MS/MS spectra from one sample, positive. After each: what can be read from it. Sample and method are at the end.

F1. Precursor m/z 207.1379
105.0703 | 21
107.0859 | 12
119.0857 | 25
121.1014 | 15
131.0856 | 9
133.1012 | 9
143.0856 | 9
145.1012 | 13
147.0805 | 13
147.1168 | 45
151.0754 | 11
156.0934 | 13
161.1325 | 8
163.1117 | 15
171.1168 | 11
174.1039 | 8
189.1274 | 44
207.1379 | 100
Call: Likely formula C13H18O2 ([M+H]+, ion C13H19O2+). Observed at 7.3 min.
Possible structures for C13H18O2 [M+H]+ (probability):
- CC1=CCC2(O1)C(C)=CC(=O)CC2(C)C, p=0.03
- 4-Oxo-b-ionone, CC(=O)C=CC1=C(C)C(=O)CCC1(C)C, p=0.03
- 3,5,5-trimethyl-4-[(E)-3-oxobut-1-enyl]cyclohex-2-en-1-one, CC(=O)C=CC1C(C)=CC(=O)CC1(C)C, p=0.03
- C=C1C=CCC(C)(C)C1(O)C=CC(C)=O, p=0.03
- not listed, p=0.88
Peak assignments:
- 105.0703: C8H9+
- 107.0859: C8H11+
- 119.0857: C9H11+
- 121.1014: C9H13+
- 131.0856: C10H11+
- 133.1012: C10H13+
- 143.0856: C11H11+
- 145.1012: C11H13+
- 147.0805: C10H11O+
- 147.1168: C11H15+
- 151.0754: C9H11O2+
- 156.0934: C12H12+•
- 161.1325: C12H17+
- 163.1117: C11H15O+
- 171.1168: C13H15+
- 174.1039: C12H14O+•
- 189.1274: C13H17O+
- 207.1379: precursor

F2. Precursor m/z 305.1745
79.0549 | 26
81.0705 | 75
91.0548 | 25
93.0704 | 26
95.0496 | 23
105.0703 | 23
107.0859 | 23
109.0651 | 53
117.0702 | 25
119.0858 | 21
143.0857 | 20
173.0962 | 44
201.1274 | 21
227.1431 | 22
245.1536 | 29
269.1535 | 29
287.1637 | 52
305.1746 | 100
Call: Ion formula C18H25O4+; adduct and structure open. Observed at 7.3 min.
Peak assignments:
- 79.0549: C6H7+
- 81.0705: C6H9+
- 91.0548: C7H7+
- 93.0704: C7H9+
- 95.0496: C6H7O+
- 105.0703: C8H9+
- 107.0859: C8H11+
- 109.0651: C7H9O+
- 117.0702: C9H9+
- 119.0858: C9H11+
- 143.0857: C11H11+
- 173.0962: C12H13O+
- 201.1274: C14H17O+
- 227.1431: C16H19O+
- 245.1536: C16H21O2+
- 269.1535: C18H21O2+
- 287.1637: C18H23O3+
- 305.1746: precursor

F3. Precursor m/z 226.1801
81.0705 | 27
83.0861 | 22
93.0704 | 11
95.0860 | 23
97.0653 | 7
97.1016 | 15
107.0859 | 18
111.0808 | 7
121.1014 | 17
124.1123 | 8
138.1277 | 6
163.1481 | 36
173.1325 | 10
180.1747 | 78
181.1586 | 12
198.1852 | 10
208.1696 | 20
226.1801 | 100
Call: Level 3: related to the [M+H-H2O]+ ion of Brassylic acid, O=C(O)CCCCCCCCCCCC(=O)O, with +HN -O (-0.9840 Da). Ion formula C13H24NO2+. Likely change: O replaced by NH (such as acid to amide). Treat the relationship as a lead only. Observed at 7.3 min.
Peak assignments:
- 81.0705: C6H9+
- 83.0861: C6H11+
- 93.0704: C7H9+
- 95.0860: C7H11+
- 97.0653: C6H9O+
- 97.1016: C7H13+
- 107.0859: C8H11+
- 111.0808: C7H11O+
- 121.1014: C9H13+
- 124.1123: C8H14N+
- 138.1277: C9H16N+
- 163.1481: C12H19+
- 173.1325: C13H17+
- 180.1747: C12H22N+
- 181.1586: C12H21O+
- 208.1696: C13H22NO+
- 226.1801: precursor

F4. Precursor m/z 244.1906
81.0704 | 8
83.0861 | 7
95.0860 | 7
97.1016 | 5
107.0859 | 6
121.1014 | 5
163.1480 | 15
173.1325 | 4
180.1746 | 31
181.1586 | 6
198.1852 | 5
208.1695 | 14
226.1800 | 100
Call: Likely formula C13H25NO3 ([M+H]+, ion C13H26NO3+). Class: Fatty Acyls. Observed at 7.3 min.
Possible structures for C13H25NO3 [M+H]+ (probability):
- 13-amino-13-oxotridecanoic acid, NC(=O)CCCCCCCCCCCC(=O)O (in silico), p=0.21
- not listed, p=0.79
Peak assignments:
- 81.0704: C6H9+
- 83.0861: C6H11+
- 95.0860: C7H11+
- 97.1016: C7H13+
- 107.0859: C8H11+
- 121.1014: C9H13+
- 163.1480: C12H19+
- 173.1325: C13H17+
- 180.1746: C12H22N+
- 181.1586: C12H21O+
- 198.1852: C12H24NO+
- 208.1695: C13H22NO+
- 226.1800: C13H24NO2+

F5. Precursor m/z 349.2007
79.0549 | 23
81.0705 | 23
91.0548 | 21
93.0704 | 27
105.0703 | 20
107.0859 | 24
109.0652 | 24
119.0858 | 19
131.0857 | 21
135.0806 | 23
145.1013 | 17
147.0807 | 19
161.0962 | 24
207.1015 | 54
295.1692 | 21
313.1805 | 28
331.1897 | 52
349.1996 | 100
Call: Level 4: C20H28O5 | [M+H]+. Observed at 7.3 min.
Peak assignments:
- 79.0549: C6H7+
- 81.0705: C6H9+
- 91.0548: C7H7+
- 93.0704: C7H9+
- 105.0703: C8H9+
- 107.0859: C8H11+
- 109.0652: C7H9O+
- 119.0858: C9H11+
- 131.0857: C10H11+
- 135.0806: C9H11O+
- 145.1013: C11H13+
- 147.0807: C10H11O+
- 161.0962: C11H13O+
- 207.1015: C12H15O3+
- 295.1692: C20H23O2+
- 313.1805: C20H25O3+
- 331.1897: C20H27O4+
- 349.1996: precursor

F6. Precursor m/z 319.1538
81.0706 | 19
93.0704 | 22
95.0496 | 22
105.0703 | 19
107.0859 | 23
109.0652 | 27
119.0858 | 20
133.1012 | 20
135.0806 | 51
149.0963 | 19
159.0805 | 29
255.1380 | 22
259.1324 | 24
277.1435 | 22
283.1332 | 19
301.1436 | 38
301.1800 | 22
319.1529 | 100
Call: Ion formula C18H23O5+; adduct and structure open. Observed at 7.3 min.
Peak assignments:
- 81.0706: C6H9+
- 93.0704: C7H9+
- 95.0496: C6H7O+
- 105.0703: C8H9+
- 107.0859: C8H11+
- 109.0652: C7H9O+
- 119.0858: C9H11+
- 133.1012: C10H13+
- 135.0806: C9H11O+
- 149.0963: C10H13O+
- 159.0805: C11H11O+
- 255.1380: C17H19O2+
- 259.1324: C16H19O3+
- 277.1435: C16H21O4+
- 283.1332: C18H19O3+
- 301.1436: C18H21O4+
- 319.1529: precursor

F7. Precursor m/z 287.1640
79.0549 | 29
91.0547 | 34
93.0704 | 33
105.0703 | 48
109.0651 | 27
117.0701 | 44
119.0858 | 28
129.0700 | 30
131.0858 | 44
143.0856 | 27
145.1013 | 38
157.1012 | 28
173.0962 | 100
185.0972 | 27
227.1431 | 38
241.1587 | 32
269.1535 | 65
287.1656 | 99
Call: Ion formula C18H23O3+; adduct and structure open. May be an in-source fragment of F2. Observed at 7.4 min.
Peak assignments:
- 79.0549: C6H7+
- 91.0547: C7H7+
- 93.0704: C7H9+
- 105.0703: C8H9+
- 109.0651: C7H9O+
- 117.0701: C9H9+
- 119.0858: C9H11+
- 129.0700: C10H9+
- 131.0858: C10H11+
- 143.0856: C11H11+
- 145.1013: C11H13+
- 157.1012: C12H13+
- 173.0962: C12H13O+
- 185.0972: C13H13O+
- 227.1431: C16H19O+
- 241.1587: C17H21O+
- 269.1535: C18H21O2+
- 287.1656: precursor

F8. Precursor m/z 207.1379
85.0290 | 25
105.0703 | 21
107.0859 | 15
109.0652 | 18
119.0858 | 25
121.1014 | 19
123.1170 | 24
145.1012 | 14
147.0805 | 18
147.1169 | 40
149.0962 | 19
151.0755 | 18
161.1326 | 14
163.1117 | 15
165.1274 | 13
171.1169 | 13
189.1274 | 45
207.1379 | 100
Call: Ion formula C13H19O2+; adduct and structure open. Observed at 7.4 min.
Peak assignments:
- 85.0290: C4H5O2+
- 105.0703: C8H9+
- 107.0859: C8H11+
- 109.0652: C7H9O+
- 119.0858: C9H11+
- 121.1014: C9H13+
- 123.1170: C9H15+
- 145.1012: C11H13+
- 147.0805: C10H11O+
- 147.1169: C11H15+
- 149.0962: C10H13O+
- 151.0755: C9H11O2+
- 161.1326: C12H17+
- 163.1117: C11H15O+
- 165.1274: C11H17O+
- 171.1169: C13H15+
- 189.1274: C13H17O+
- 207.1379: precursor

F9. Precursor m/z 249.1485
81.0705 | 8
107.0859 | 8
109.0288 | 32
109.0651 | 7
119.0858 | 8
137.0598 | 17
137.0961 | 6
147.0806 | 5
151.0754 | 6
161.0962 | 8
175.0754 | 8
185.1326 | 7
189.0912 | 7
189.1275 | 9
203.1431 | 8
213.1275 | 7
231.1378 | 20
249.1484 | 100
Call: Likely formula C15H20O3 ([M+H]+, ion C15H21O3+). Observed at 7.4 min.
Peak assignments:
- 81.0705: C6H9+
- 107.0859: C8H11+
- 109.0288: C6H5O2+
- 109.0651: C7H9O+
- 119.0858: C9H11+
- 137.0598: C8H9O2+
- 137.0961: C9H13O+
- 147.0806: C10H11O+
- 151.0754: C9H11O2+
- 161.0962: C11H13O+
- 175.0754: C11H11O2+
- 185.1326: C14H17+
- 189.0912: C12H13O2+
- 189.1275: C13H17O+
- 203.1431: C14H19O+
- 213.1275: C15H17O+
- 231.1378: C15H19O2+
- 249.1484: precursor

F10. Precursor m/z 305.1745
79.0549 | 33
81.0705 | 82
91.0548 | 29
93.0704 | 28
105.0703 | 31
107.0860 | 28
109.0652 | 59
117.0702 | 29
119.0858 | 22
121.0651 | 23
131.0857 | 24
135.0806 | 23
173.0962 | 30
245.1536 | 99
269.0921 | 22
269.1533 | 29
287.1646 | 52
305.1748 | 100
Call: Ion formula C18H25O4+; adduct and structure open. Observed at 7.4 min.
Peak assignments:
- 79.0549: C6H7+
- 81.0705: C6H9+
- 91.0548: C7H7+
- 93.0704: C7H9+
- 105.0703: C8H9+
- 107.0860: C8H11+
- 109.0652: C7H9O+
- 117.0702: C9H9+
- 119.0858: C9H11+
- 121.0651: C8H9O+
- 131.0857: C10H11+
- 135.0806: C9H11O+
- 173.0962: C12H13O+
- 245.1536: C16H21O2+
- 269.1533: C18H21O2+
- 287.1646: C18H23O3+
- 305.1748: precursor

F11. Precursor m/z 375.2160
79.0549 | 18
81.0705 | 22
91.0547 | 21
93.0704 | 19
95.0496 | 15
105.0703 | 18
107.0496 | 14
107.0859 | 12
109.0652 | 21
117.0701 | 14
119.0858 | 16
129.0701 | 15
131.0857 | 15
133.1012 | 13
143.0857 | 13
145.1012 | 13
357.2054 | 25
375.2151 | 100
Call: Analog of Bufarenogin (CC12CCC(O)CC1CCC1C2C(=O)C(O)C2(C)C(c3ccc(=O)oc3)CCC12O); mass difference -42.0106, -C2H2O. Likely C22H30O5, observed as [M+H]+. Treat the relationship as a lead only. Observed at 7.4 min.
Peak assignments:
- 79.0549: C6H7+
- 81.0705: C6H9+
- 91.0547: C7H7+
- 93.0704: C7H9+
- 95.0496: C6H7O+
- 105.0703: C8H9+
- 107.0496: C7H7O+
- 107.0859: C8H11+
- 109.0652: C7H9O+
- 117.0701: C9H9+
- 119.0858: C9H11+
- 129.0701: C10H9+
- 131.0857: C10H11+
- 133.1012: C10H13+
- 143.0857: C11H11+
- 145.1012: C11H13+
- 357.2054: C22H29O4+
- 375.2151: precursor

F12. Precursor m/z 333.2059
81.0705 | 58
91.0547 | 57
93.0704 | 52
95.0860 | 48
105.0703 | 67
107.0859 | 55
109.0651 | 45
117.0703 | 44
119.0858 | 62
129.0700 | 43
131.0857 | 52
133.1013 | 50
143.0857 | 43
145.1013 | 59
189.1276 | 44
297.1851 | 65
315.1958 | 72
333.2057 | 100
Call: Ion formula C20H29O4+; adduct and structure open. Observed at 7.4 min.
Peak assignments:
- 81.0705: C6H9+
- 91.0547: C7H7+
- 93.0704: C7H9+
- 95.0860: C7H11+
- 105.0703: C8H9+
- 107.0859: C8H11+
- 109.0651: C7H9O+
- 117.0703: C9H9+
- 119.0858: C9H11+
- 129.0700: C10H9+
- 131.0857: C10H11+
- 133.1013: C10H13+
- 143.0857: C11H11+
- 145.1013: C11H13+
- 189.1276: C13H17O+
- 297.1851: C20H25O2+
- 315.1958: C20H27O3+
- 333.2057: precursor

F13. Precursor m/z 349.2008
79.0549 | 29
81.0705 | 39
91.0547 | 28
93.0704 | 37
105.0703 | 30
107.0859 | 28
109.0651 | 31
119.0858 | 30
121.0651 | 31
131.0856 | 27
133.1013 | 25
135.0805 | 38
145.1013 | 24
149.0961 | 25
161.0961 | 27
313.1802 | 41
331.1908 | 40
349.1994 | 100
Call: Ion formula C20H29O5+; adduct and structure open. Observed at 7.5 min.
Peak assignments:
- 79.0549: C6H7+
- 81.0705: C6H9+
- 91.0547: C7H7+
- 93.0704: C7H9+
- 105.0703: C8H9+
- 107.0859: C8H11+
- 109.0651: C7H9O+
- 119.0858: C9H11+
- 121.0651: C8H9O+
- 131.0856: C10H11+
- 133.1013: C10H13+
- 135.0805: C9H11O+
- 145.1013: C11H13+
- 149.0961: C10H13O+
- 161.0961: C11H13O+
- 313.1802: C20H25O3+
- 331.1908: C20H27O4+
- 349.1994: precursor

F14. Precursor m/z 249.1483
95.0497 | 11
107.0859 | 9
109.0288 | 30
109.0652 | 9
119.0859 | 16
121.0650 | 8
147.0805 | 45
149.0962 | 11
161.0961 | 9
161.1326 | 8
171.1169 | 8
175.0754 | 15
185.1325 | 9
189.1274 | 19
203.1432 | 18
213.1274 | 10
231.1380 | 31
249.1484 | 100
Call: Likely formula C15H20O3 ([M+H]+, ion C15H21O3+). Observed at 7.5 min.
Peak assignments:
- 95.0497: C6H7O+
- 107.0859: C8H11+
- 109.0288: C6H5O2+
- 109.0652: C7H9O+
- 119.0859: C9H11+
- 121.0650: C8H9O+
- 147.0805: C10H11O+
- 149.0962: C10H13O+
- 161.0961: C11H13O+
- 161.1326: C12H17+
- 171.1169: C13H15+
- 175.0754: C11H11O2+
- 185.1325: C14H17+
- 189.1274: C13H17O+
- 203.1432: C14H19O+
- 213.1274: C15H17O+
- 231.1380: C15H19O2+
- 249.1484: precursor

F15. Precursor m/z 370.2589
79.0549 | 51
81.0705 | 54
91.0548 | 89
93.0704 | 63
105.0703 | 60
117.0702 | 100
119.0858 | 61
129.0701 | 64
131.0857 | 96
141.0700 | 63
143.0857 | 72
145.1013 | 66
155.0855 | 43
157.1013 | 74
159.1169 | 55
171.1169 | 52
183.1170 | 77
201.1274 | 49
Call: Ion formula C20H36NO5+; adduct and structure open. Observed at 7.5 min.
Peak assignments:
- 79.0549: C6H7+
- 81.0705: C6H9+
- 91.0548: C7H7+
- 93.0704: C7H9+
- 105.0703: C8H9+
- 117.0702: C9H9+
- 119.0858: C9H11+
- 129.0701: C10H9+
- 131.0857: C10H11+
- 141.0700: C11H9+
- 143.0857: C11H11+
- 145.1013: C11H13+
- 155.0855: C12H11+
- 157.1013: C12H13+
- 159.1169: C12H15+
- 171.1169: C13H15+
- 183.1170: C14H15+
- 201.1274: C14H17O+

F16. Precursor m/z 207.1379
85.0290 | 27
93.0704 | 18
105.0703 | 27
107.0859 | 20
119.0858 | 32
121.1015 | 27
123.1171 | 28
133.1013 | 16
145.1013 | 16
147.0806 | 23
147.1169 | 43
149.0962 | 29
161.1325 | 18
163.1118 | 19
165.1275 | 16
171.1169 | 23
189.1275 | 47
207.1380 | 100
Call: Likely formula C13H18O2 ([M+H]+, ion C13H19O2+). Observed at 7.5 min.
Peak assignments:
- 85.0290: C4H5O2+
- 93.0704: C7H9+
- 105.0703: C8H9+
- 107.0859: C8H11+
- 119.0858: C9H11+
- 121.1015: C9H13+
- 123.1171: C9H15+
- 133.1013: C10H13+
- 145.1013: C11H13+
- 147.0806: C10H11O+
- 147.1169: C11H15+
- 149.0962: C10H13O+
- 161.1325: C12H17+
- 163.1118: C11H15O+
- 165.1275: C11H17O+
- 171.1169: C13H15+
- 189.1275: C13H17O+
- 207.1380: precursor

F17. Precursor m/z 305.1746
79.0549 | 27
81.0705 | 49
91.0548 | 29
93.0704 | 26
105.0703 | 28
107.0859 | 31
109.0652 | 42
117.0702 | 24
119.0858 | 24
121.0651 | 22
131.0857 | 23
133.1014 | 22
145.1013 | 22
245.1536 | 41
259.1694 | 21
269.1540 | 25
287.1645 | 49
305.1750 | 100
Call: Ion formula C18H25O4+; adduct and structure open. Observed at 7.5 min.
Peak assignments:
- 79.0549: C6H7+
- 81.0705: C6H9+
- 91.0548: C7H7+
- 93.0704: C7H9+
- 105.0703: C8H9+
- 107.0859: C8H11+
- 109.0652: C7H9O+
- 117.0702: C9H9+
- 119.0858: C9H11+
- 121.0651: C8H9O+
- 131.0857: C10H11+
- 133.1014: C10H13+
- 145.1013: C11H13+
- 245.1536: C16H21O2+
- 259.1694: C17H23O2+
- 269.1540: C18H21O2+
- 287.1645: C18H23O3+
- 305.1750: precursor

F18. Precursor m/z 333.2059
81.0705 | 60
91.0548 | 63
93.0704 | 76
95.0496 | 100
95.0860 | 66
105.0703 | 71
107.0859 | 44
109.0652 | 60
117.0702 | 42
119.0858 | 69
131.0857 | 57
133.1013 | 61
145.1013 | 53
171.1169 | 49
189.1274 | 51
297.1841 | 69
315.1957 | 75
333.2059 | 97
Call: Likely formula C20H28O4 ([M+H]+, ion C20H29O4+). Observed at 7.6 min.
Peak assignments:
- 81.0705: C6H9+
- 91.0548: C7H7+
- 93.0704: C7H9+
- 95.0496: C6H7O+
- 95.0860: C7H11+
- 105.0703: C8H9+
- 107.0859: C8H11+
- 109.0652: C7H9O+
- 117.0702: C9H9+
- 119.0858: C9H11+
- 131.0857: C10H11+
- 133.1013: C10H13+
- 145.1013: C11H13+
- 171.1169: C13H15+
- 189.1274: C13H17O+
- 315.1957: C20H27O3+
- 333.2059: precursor

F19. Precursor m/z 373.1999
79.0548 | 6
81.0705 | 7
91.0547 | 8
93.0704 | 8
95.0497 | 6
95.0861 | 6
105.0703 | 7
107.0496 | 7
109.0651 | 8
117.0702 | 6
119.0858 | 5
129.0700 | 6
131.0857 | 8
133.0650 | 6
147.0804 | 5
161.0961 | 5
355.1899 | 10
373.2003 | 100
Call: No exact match. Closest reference: Bufarenogin, CC12CCC(O)CC1CCC1C2C(=O)C(O)C2(C)C(c3ccc(=O)oc3)CCC12O ([M+H]+ 417.2272), shifted by -44.0262 (-C2H4O). Likely C22H28O5, observed as [M+H]+. Treat the relationship as a lead only. Observed at 7.6 min.
Peak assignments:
- 79.0548: C6H7+
- 81.0705: C6H9+
- 91.0547: C7H7+
- 93.0704: C7H9+
- 95.0497: C6H7O+
- 95.0861: C7H11+
- 105.0703: C8H9+
- 107.0496: C7H7O+
- 109.0651: C7H9O+
- 117.0702: C9H9+
- 119.0858: C9H11+
- 129.0700: C10H9+
- 131.0857: C10H11+
- 133.0650: C9H9O+
- 147.0804: C10H11O+
- 161.0961: C11H13O+
- 355.1899: C22H27O4+
- 373.2003: precursor

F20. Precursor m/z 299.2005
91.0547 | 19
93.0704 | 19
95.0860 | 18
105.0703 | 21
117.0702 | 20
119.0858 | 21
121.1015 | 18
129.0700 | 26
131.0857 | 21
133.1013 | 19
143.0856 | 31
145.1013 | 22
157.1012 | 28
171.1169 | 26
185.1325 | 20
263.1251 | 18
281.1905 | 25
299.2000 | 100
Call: Ion formula C20H27O2+; adduct and structure open. Observed at 7.6 min.
Peak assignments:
- 91.0547: C7H7+
- 93.0704: C7H9+
- 95.0860: C7H11+
- 105.0703: C8H9+
- 117.0702: C9H9+
- 119.0858: C9H11+
- 121.1015: C9H13+
- 129.0700: C10H9+
- 131.0857: C10H11+
- 133.1013: C10H13+
- 143.0856: C11H11+
- 145.1013: C11H13+
- 157.1012: C12H13+
- 171.1169: C13H15+
- 185.1325: C14H17+
- 281.1905: C20H25O+
- 299.2000: precursor

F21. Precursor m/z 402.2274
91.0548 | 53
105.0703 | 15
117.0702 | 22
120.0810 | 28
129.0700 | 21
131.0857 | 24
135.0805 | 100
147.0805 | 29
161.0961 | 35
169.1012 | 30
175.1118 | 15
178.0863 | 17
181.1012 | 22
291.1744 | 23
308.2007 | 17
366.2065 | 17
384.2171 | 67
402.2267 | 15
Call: Ion formula C23H32NO5+; adduct and structure open. Observed at 7.6 min.
Peak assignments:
- 91.0548: C7H7+
- 105.0703: C8H9+
- 117.0702: C9H9+
- 129.0700: C10H9+
- 131.0857: C10H11+
- 135.0805: C9H11O+
- 147.0805: C10H11O+
- 161.0961: C11H13O+
- 169.1012: C13H13+
- 175.1118: C12H15O+
- 178.0863: C10H12NO2+
- 181.1012: C14H13+
- 291.1744: C21H23O+
- 308.2007: C21H26NO+
- 366.2065: C23H28NO3+
- 384.2171: C23H30NO4+
- 402.2267: precursor

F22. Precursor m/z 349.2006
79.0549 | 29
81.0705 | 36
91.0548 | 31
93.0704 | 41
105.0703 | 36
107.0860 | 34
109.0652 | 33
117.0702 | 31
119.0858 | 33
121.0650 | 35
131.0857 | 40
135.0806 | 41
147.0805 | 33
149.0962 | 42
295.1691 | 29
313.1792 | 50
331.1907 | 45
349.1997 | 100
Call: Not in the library, but it fragments like Hydrocortisone (CC12CCC(=O)C=C1CCC1C2C(O)CC2(C)C1CCC2(O)C(=O)CO) offset by -14.0157 = -CH2. Ion C20H29O5+, neutral C20H28O5. Treat the relationship as a lead only. Observed at 7.6 min.
Peak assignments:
- 79.0549: C6H7+
- 81.0705: C6H9+
- 91.0548: C7H7+
- 93.0704: C7H9+
- 105.0703: C8H9+
- 107.0860: C8H11+
- 109.0652: C7H9O+
- 117.0702: C9H9+
- 119.0858: C9H11+
- 121.0650: C8H9O+
- 131.0857: C10H11+
- 135.0806: C9H11O+
- 147.0805: C10H11O+
- 149.0962: C10H13O+
- 349.1997: precursor

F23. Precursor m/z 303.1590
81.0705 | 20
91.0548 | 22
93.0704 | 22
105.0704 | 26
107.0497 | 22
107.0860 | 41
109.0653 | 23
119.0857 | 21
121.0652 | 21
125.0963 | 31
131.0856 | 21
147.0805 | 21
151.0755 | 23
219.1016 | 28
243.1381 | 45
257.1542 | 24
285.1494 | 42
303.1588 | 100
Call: Ion formula C18H23O4+; adduct and structure open. Observed at 7.6 min.
Peak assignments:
- 81.0705: C6H9+
- 91.0548: C7H7+
- 93.0704: C7H9+
- 105.0704: C8H9+
- 107.0497: C7H7O+
- 107.0860: C8H11+
- 109.0653: C7H9O+
- 119.0857: C9H11+
- 121.0652: C8H9O+
- 125.0963: C8H13O+
- 131.0856: C10H11+
- 147.0805: C10H11O+
- 151.0755: C9H11O2+
- 219.1016: C13H15O3+
- 243.1381: C16H19O2+
- 257.1542: C17H21O2+
- 285.1494: C18H21O3+
- 303.1588: precursor

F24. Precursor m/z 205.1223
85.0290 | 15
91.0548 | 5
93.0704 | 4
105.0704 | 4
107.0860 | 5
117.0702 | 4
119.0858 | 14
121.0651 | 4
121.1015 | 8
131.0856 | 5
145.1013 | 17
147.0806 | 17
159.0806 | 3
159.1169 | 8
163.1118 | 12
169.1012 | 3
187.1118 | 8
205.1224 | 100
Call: Ion formula C13H17O2+; adduct and structure open. Observed at 7.6 min.
Peak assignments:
- 85.0290: C4H5O2+
- 91.0548: C7H7+
- 93.0704: C7H9+
- 105.0704: C8H9+
- 107.0860: C8H11+
- 117.0702: C9H9+
- 119.0858: C9H11+
- 121.0651: C8H9O+
- 121.1015: C9H13+
- 131.0856: C10H11+
- 145.1013: C11H13+
- 147.0806: C10H11O+
- 159.0806: C11H11O+
- 159.1169: C12H15+
- 163.1118: C11H15O+
- 169.1012: C13H13+
- 187.1118: C13H15O+
- 205.1224: precursor

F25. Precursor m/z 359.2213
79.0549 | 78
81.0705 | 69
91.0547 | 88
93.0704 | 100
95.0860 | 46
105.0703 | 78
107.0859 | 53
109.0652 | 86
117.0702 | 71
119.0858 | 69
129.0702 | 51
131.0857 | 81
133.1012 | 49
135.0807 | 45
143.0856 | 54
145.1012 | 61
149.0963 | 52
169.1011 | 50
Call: Likely formula C22H30O4 ([M+H]+, ion C22H31O4+). Observed at 7.6 min.
Possible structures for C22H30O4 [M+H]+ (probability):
- Canrenoic acid, CC12CCC(=O)C=C1C=CC1C2CCC2(C)C1CCC2(O)CCC(=O)O, p=0.24
- 13-epi-13-J4-NeuroP, CCC1C(=O)C=CC1C=CC(O)CC=CCC=CCC=CCCC(=O)O, p=0.04
- not listed, p=0.72
Peak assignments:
- 79.0549: C6H7+
- 81.0705: C6H9+
- 91.0547: C7H7+
- 93.0704: C7H9+
- 95.0860: C7H11+
- 105.0703: C8H9+
- 107.0859: C8H11+
- 109.0652: C7H9O+
- 117.0702: C9H9+
- 119.0858: C9H11+
- 129.0702: C10H9+
- 131.0857: C10H11+
- 133.1012: C10H13+
- 135.0807: C9H11O+
- 143.0856: C11H11+
- 145.1012: C11H13+
- 149.0963: C10H13O+
- 169.1011: C13H13+

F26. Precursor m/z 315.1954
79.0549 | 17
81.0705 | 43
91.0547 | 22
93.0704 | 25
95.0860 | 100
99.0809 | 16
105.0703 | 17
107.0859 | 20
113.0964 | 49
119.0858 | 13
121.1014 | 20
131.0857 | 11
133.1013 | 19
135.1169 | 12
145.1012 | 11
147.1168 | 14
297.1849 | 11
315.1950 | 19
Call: Ion formula C20H27O3+; adduct and structure open. Observed at 7.6 min.
Peak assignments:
- 79.0549: C6H7+
- 81.0705: C6H9+
- 91.0547: C7H7+
- 93.0704: C7H9+
- 95.0860: C7H11+
- 99.0809: C6H11O+
- 105.0703: C8H9+
- 107.0859: C8H11+
- 113.0964: C7H13O+
- 119.0858: C9H11+
- 121.1014: C9H13+
- 131.0857: C10H11+
- 133.1013: C10H13+
- 135.1169: C10H15+
- 145.1012: C11H13+
- 147.1168: C11H15+
- 297.1849: C20H25O2+
- 315.1950: precursor

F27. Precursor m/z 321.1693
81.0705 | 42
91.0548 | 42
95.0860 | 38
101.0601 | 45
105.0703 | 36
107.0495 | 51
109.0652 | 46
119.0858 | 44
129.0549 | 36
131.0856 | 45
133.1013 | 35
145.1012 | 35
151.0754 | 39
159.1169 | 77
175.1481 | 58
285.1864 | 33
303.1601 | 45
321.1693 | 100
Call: Ion formula C18H25O5+; adduct and structure open. Observed at 7.6 min.
Peak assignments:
- 81.0705: C6H9+
- 91.0548: C7H7+
- 95.0860: C7H11+
- 101.0601: C5H9O2+
- 105.0703: C8H9+
- 107.0495: C7H7O+
- 109.0652: C7H9O+
- 119.0858: C9H11+
- 129.0549: C6H9O3+
- 131.0856: C10H11+
- 133.1013: C10H13+
- 145.1012: C11H13+
- 151.0754: C9H11O2+
- 159.1169: C12H15+
- 175.1481: C13H19+
- 303.1601: C18H23O4+
- 321.1693: precursor

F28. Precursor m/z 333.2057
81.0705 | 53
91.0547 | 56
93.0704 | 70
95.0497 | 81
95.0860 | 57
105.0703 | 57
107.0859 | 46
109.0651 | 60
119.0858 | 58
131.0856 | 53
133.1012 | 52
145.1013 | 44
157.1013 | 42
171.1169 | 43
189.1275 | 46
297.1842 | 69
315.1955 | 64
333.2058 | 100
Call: Ion formula C20H29O4+; adduct and structure open. Observed at 7.7 min.
Peak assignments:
- 81.0705: C6H9+
- 91.0547: C7H7+
- 93.0704: C7H9+
- 95.0497: C6H7O+
- 95.0860: C7H11+
- 105.0703: C8H9+
- 107.0859: C8H11+
- 109.0651: C7H9O+
- 119.0858: C9H11+
- 131.0856: C10H11+
- 133.1012: C10H13+
- 145.1013: C11H13+
- 157.1013: C12H13+
- 171.1169: C13H15+
- 189.1275: C13H17O+
- 297.1842: C20H25O2+
- 315.1955: C20H27O3+
- 333.2058: precursor

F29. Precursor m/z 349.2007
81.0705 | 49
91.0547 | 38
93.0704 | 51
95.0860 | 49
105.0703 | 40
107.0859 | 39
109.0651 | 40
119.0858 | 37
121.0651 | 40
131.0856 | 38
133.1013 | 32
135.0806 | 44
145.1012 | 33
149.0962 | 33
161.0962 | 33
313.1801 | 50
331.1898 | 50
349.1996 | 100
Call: Ion formula C20H29O5+; adduct and structure open. Observed at 7.7 min.
Peak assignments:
- 81.0705: C6H9+
- 91.0547: C7H7+
- 93.0704: C7H9+
- 95.0860: C7H11+
- 105.0703: C8H9+
- 107.0859: C8H11+
- 109.0651: C7H9O+
- 119.0858: C9H11+
- 121.0651: C8H9O+
- 131.0856: C10H11+
- 133.1013: C10H13+
- 135.0806: C9H11O+
- 145.1012: C11H13+
- 149.0962: C10H13O+
- 161.0962: C11H13O+
- 313.1801: C20H25O3+
- 331.1898: C20H27O4+
- 349.1996: precursor

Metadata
Source given for the study: Lingulodinium
Mass spectrometer: Q Exactive
Study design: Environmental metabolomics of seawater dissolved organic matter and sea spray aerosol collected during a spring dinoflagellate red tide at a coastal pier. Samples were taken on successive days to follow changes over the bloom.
Method: positive mode
Material: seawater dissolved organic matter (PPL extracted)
Setting: coastal pier, red tide bloom
Data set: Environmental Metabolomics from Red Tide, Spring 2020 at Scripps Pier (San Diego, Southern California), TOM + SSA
